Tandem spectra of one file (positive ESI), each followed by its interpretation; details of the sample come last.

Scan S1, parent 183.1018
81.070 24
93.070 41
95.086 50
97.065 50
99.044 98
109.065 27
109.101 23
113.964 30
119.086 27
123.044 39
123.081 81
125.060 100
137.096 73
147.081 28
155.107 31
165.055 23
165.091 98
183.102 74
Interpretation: Ion formula C10H15O3+; adduct and structure open. May be an in-source fragment. Observed at 3.2 min.
Fragment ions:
- 81.070: C6H9+ loss of C4H6O3
- 93.070: C7H9+ loss of C3H6O3
- 95.086: C7H11+ loss of C3H4O3
- 97.065: C6H9O+ loss of C4H6O2
- 99.044: C5H7O2+ loss of C5H8O
- 109.065: C7H9O+ loss of C3H6O2
- 109.101: C8H13+ loss of C2H2O3
- 119.086: C9H11+ loss of CH2O2 + H2O
- 123.044: C7H7O2+ loss of C3H8O
- 123.081: C8H11O+ loss of C2H4O2
- 125.060: C7H9O2+ loss of C3H6O
- 137.096: C9H13O+ loss of CH2O2
- 147.081: C10H11O+ loss of 2 H2O
- 155.107: C9H15O2+ loss of CO
- 165.091: C10H13O2+ loss of H2O
- 183.102: precursor

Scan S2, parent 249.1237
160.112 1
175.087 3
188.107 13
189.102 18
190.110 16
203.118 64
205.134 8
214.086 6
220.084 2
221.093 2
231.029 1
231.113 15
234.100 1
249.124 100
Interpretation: Likely formula C13H16N2O3 ([M+H]+, ion C13H17N2O3+). Observed at 3.5 min.
Fragment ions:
- 175.087: C10H11N2O+ loss of C3H6O2
- 188.107: C12H14NO+ loss of CH3NO2
- 189.102: C11H13N2O+ loss of C2H4O2
- 190.110: C11H14N2O+•
- 203.118: C12H15N2O+ loss of CH2O2
- 205.134: C12H17N2O+ loss of CO2
- 214.086: C13H12NO2+ loss of H2O + NH3
- 231.113: C13H15N2O2+ loss of H2O
- 249.124: precursor

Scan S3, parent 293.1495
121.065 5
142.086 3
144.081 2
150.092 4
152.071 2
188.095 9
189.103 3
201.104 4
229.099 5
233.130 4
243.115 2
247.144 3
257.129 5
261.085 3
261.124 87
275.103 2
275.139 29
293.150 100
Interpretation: Ion formula C15H21N2O4+; adduct and structure open. Observed at 3.5 min.
Fragment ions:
- 121.065: C8H9O+ loss of C7H12N2O3
- 150.092: C9H12NO+ loss of C6H9NO3
- 257.129: C15H17N2O2+ loss of 2 H2O
- 261.124: C14H17N2O3+ loss of CH4O
- 275.139: C15H19N2O3+ loss of H2O
- 293.150: precursor

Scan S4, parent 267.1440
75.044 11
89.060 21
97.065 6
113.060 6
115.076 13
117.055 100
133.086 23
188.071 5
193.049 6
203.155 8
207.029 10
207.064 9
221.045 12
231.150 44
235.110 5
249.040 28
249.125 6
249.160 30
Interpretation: Likely formula C11H22O7 ([M+H]+, ion C11H23O7+). Observed at 3.4 min.
Fragment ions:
- 75.044: C3H7O2+ loss of C8H16O5
- 89.060: C4H9O2+ loss of C7H14O5
- 97.065: C6H9O+ loss of C5H14O6
- 113.060: C6H9O2+ loss of C5H14O5
- 115.076: C6H11O2+ loss of C5H12O5
- 117.055: C5H9O3+ loss of C6H14O4
- 133.086: C6H13O3+ loss of C5H10O4

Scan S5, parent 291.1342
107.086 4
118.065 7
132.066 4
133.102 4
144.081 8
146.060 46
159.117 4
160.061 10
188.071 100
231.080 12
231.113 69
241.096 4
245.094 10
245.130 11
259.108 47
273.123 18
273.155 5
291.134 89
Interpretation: Ion formula C15H19N2O4+; adduct and structure open. Observed at 3.1 min.
Fragment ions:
- 118.065: C8H8N+ loss of C7H11NO4
- 133.102: C10H13+ loss of C5H6N2O4
- 144.081: C10H10N+ loss of C5H9NO4
- 146.060: C9H8NO+ loss of C6H11NO3
- 160.061: C6H10NO4+ loss of C9H9N
- 188.071: C11H10NO2+ loss of C4H9NO2
- 231.113: C13H15N2O2+ loss of C2H4O2
- 259.108: C14H15N2O3+ loss of CH4O
- 273.123: C15H17N2O3+ loss of H2O
- 291.134: precursor

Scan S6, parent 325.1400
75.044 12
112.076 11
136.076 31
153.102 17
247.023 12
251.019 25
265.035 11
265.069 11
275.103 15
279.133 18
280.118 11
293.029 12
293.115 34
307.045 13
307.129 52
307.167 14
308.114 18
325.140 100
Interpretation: Ion formula C15H21N2O6+; adduct and structure open. Observed at 3.0 min.
Fragment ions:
- 75.044: C3H7O2+
- 112.076: C6H10NO+
- 136.076: C8H10NO+ loss of C7H11NO5
- 153.102: C8H13N2O+ loss of C7H8O5
- 275.103: C14H15N2O4+ loss of CH6O2
- 279.133: C14H19N2O4+ loss of CH2O2
- 280.118: C14H18NO5+ loss of CH3NO
- 307.129: C15H19N2O5+ loss of H2O
- 308.114: C15H18NO6+ loss of NH3
- 325.140: precursor

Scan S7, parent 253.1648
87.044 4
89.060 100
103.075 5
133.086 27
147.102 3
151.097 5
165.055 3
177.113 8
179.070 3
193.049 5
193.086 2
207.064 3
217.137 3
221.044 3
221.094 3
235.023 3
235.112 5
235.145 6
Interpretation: Likely formula C11H24O6 ([M+H]+, ion C11H25O6+). Class: Organooxygen compounds. Observed at 3.0 min.
Fragment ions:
- 87.044: C4H7O2+ loss of C7H18O4
- 89.060: C4H9O2+ loss of C7H16O4
- 103.075: C5H11O2+ loss of C6H14O4
- 133.086: C6H13O3+ loss of C5H12O3
- 151.097: C6H15O4+ loss of C5H10O2
- 177.113: C8H17O4+ loss of C3H8O2

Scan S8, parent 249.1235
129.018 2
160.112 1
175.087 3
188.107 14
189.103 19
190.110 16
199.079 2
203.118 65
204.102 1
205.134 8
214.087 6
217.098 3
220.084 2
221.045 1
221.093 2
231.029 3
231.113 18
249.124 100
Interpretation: Ion formula C13H17N2O3+; adduct and structure open. Observed at 3.4 min.
Fragment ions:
- 175.087: C10H11N2O+ loss of C3H6O2
- 188.107: C12H14NO+ loss of CH3NO2
- 189.103: C11H13N2O+ loss of C2H4O2
- 190.110: C11H14N2O+•
- 203.118: C12H15N2O+ loss of CH2O2
- 205.134: C12H17N2O+ loss of CO2
- 214.087: C13H12NO2+ loss of H2O + NH3
- 217.098: C12H13N2O2+ loss of CH4O
- 231.113: C13H15N2O2+ loss of H2O
- 249.124: precursor

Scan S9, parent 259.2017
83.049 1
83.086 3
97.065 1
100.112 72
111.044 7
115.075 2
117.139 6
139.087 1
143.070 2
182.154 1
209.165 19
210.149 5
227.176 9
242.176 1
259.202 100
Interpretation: Likely formula C13H26N2O3 ([M+H]+, ion C13H27N2O3+). Class: Fatty Acyls. Observed at 3.2 min.
Chance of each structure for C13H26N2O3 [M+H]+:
- methyl 6-(6-aminohexylamino)-6-oxohexanoate, COC(=O)CCCCC(=O)NCCCCCCN: 0.45
- 7-(6-aminohexylamino)-7-oxoheptanoic acid, NCCCCCCNC(=O)CCCCCC(=O)O: 0.18
- other: 0.37
Fragment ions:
- 100.112: C6H14N+ loss of C7H13NO3
- 111.044: C6H7O2+ loss of C7H20N2O
- 117.139: C6H17N2+ loss of C7H10O3
- 209.165: C12H21N2O+ loss of CH6O2
- 210.149: C12H20NO2+ loss of CH7NO
- 227.176: C12H23N2O2+ loss of CH4O
- 259.202: precursor

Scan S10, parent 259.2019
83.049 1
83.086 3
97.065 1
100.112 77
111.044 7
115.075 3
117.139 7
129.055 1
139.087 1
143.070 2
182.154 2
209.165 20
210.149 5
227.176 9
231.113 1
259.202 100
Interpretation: Likely formula C13H26N2O3 ([M+H]+, ion C13H27N2O3+). Class: Fatty Acyls. Observed at 3.1 min.
Chance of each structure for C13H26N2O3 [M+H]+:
- methyl 6-(6-aminohexylamino)-6-oxohexanoate, COC(=O)CCCCC(=O)NCCCCCCN: 0.45
- 7-(6-aminohexylamino)-7-oxoheptanoic acid, NCCCCCCNC(=O)CCCCCC(=O)O: 0.18
- other: 0.37
Fragment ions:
- 100.112: C6H14N+ loss of C7H13NO3
- 111.044: C6H7O2+ loss of C7H20N2O
- 117.139: C6H17N2+ loss of C7H10O3
- 209.165: C12H21N2O+ loss of CH6O2
- 210.149: C12H20NO2+ loss of CH7NO
- 227.176: C12H23N2O2+ loss of CH4O
- 259.202: precursor

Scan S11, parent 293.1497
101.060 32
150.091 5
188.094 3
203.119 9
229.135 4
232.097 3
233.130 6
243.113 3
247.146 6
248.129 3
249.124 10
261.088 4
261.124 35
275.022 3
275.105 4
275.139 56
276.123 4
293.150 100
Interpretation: Ion formula C15H21N2O4+; adduct and structure open. Observed at 3.4 min.
Fragment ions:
- 101.060: C5H9O2+ loss of C10H12N2O2
- 150.091: C9H12NO+ loss of C6H9NO3
- 203.119: C12H15N2O+ loss of C3H6O3
- 232.097: C13H14NO3+ loss of C2H7NO
- 243.113: C14H15N2O2+ loss of CH6O2
- 248.129: C14H18NO3+ loss of CH3NO
- 249.124: C13H17N2O3+ loss of C2H4O
- 261.124: C14H17N2O3+ loss of CH4O
- 275.139: C15H19N2O3+ loss of H2O
- 276.123: C15H18NO4+ loss of NH3
- 293.150: precursor

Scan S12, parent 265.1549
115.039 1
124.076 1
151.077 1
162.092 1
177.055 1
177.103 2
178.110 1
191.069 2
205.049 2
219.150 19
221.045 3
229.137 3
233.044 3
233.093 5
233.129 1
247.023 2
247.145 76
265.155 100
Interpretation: Likely formula C14H20N2O3 ([M+H]+, ion C14H21N2O3+). Observed at 3.1 min.
Fragment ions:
- 219.150: C13H19N2O+ loss of CH2O2
- 247.145: C14H19N2O2+ loss of H2O
- 265.155: precursor

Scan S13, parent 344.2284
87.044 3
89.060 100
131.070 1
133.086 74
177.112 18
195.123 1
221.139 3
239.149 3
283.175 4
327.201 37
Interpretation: [M+NH4]+ of C14H30O8: heptaethylene glycol, OCCOCCOCCOCCOCCOCCOCCO. Class: Organooxygen compounds. Observed at 3.2 min.
Chance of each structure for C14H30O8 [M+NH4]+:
- heptaethylene glycol, OCCOCCOCCOCCOCCOCCOCCO: 0.96
- other: 0.04
Fragment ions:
- 89.060: C4H9O2+ (piece *CCOCCO)
- 133.086: C6H13O3+ (piece *CCOCCOCCO)
- 177.112: C8H17O4+ (piece *CCOCCOCCOCCO)
- 327.201: C14H31O8+ loss of NH3

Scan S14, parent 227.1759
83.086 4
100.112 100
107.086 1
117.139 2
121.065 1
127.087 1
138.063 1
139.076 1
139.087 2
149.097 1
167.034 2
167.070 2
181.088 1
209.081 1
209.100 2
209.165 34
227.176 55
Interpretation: Ion formula C12H23N2O2+; adduct and structure open. Observed at 3.1 min.
Fragment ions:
- 100.112: C6H14N+ loss of C6H9NO2
- 209.165: C12H21N2O+ loss of H2O
- 227.176: precursor

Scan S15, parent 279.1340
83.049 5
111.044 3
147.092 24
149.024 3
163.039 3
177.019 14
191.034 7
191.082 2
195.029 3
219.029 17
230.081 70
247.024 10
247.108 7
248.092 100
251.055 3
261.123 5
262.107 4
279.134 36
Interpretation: Ion formula C14H19N2O4+; adduct and structure open. Observed at 3.4 min.
Fragment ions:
- 83.049: C5H7O+ loss of C9H12N2O3
- 147.092: C9H11N2+ loss of C5H8O4
- 177.019: C9H5O4+ loss of C5H14N2
- 191.034: C10H7O4+ loss of C4H12N2
- 230.081: C13H12NO3+ loss of CH7NO
- 247.108: C13H15N2O3+ loss of CH4O
- 248.092: C13H14NO4+ loss of CH5N
- 261.123: C14H17N2O3+ loss of H2O
- 262.107: C14H16NO4+ loss of NH3
- 279.134: precursor

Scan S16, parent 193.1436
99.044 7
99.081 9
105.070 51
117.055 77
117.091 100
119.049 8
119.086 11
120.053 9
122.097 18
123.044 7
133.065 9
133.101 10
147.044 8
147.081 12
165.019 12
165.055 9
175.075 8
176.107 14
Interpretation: Likely formula C9H20O4 ([M+H]+, ion C9H21O4+). Observed at 3.4 min.
Fragment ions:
- 99.044: C5H7O2+ loss of C4H14O2
- 99.081: C6H11O+ loss of C3H10O3
- 105.070: C8H9+ loss of CH12O4
- 117.091: C6H13O2+ loss of C3H8O2

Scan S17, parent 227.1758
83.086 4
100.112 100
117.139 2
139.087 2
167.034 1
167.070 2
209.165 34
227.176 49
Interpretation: Ion formula C12H23N2O2+; adduct and structure open. Observed at 3.0 min.
Fragment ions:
- 100.112: C6H14N+ loss of C6H9NO2
- 209.165: C12H21N2O+ loss of H2O
- 227.176: precursor

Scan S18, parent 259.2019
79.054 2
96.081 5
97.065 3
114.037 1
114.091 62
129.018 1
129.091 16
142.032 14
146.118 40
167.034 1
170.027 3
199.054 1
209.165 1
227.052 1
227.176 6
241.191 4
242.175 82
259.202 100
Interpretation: Likely formula C13H26N2O3 ([M+H]+, ion C13H27N2O3+). Observed at 3.5 min.
Chance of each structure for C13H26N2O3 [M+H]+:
- methyl 6-(6-aminohexanoylamino)hexanoate, COC(=O)CCCCCNC(=O)CCCCCN (in silico): 0.12
- other: 0.88
Fragment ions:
- 96.081: C6H10N+ loss of C7H17NO3
- 114.091: C6H12NO+ loss of C7H15NO2
- 129.091: C7H13O2+ loss of C6H14N2O
- 146.118: C7H16NO2+ loss of C6H11NO
- 227.176: C12H23N2O2+ loss of CH4O
- 241.191: C13H25N2O2+ loss of H2O
- 242.175: C13H24NO3+ loss of NH3
- 259.202: precursor

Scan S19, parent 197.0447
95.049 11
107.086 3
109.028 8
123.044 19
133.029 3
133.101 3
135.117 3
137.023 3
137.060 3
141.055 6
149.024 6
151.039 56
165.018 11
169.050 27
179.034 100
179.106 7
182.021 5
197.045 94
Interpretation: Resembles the [M+H-H2O]+ spectrum of 3,4-dihydroxyphenylglycol (OCC(O)c1ccc(O)c(O)c1, m/z 153.0546); the precursor differs by +CO2. Ion formula C9H9O5+. The scaffold is a hypothesis. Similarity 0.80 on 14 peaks. Observed at 3.0 min.
Fragment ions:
- 95.049: C6H7O+ loss of C3H2O4
- 109.028: C6H5O2+ loss of C3H4O3
- 123.044: C7H7O2+ loss of C2H2O3
- 137.023: C7H5O3+ loss of C2H4O2
- 141.055: C7H9O3+ loss of C2O2
- 151.039: C8H7O3+ loss of CH2O2
- 169.050: C8H9O4+ loss of CO
- 179.034: C9H7O4+ loss of H2O
- 197.045: precursor

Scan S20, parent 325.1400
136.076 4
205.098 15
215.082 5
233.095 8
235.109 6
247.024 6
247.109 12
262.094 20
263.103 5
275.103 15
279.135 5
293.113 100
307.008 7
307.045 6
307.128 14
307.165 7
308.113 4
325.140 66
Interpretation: Tentative composition C15H21N2O6+. Observed at 3.2 min.
Fragment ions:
- 136.076: C8H10NO+ loss of C7H11NO5
- 205.098: C11H13N2O2+ loss of C4H8O4
- 215.082: C12H11N2O2+ loss of C3H10O4
- 235.109: C12H15N2O3+ loss of C3H6O3
- 247.109: C13H15N2O3+ loss of C2H6O3
- 262.094: C13H14N2O4+•
- 263.103: C13H15N2O4+ loss of C2H6O2
- 275.103: C14H15N2O4+ loss of CH6O2
- 279.135: C14H19N2O4+ loss of CH2O2
- 293.113: C14H17N2O5+ loss of CH4O
- 325.140: precursor

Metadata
Source given for the study: environmental samples
Mass spectrometer: Q Exactive
Preparation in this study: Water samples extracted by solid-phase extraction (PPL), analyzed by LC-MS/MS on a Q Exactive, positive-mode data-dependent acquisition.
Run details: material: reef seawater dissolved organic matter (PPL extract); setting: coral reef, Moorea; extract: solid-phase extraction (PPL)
Title: Environmental Metabolomics from coral reef DOM from Moorea
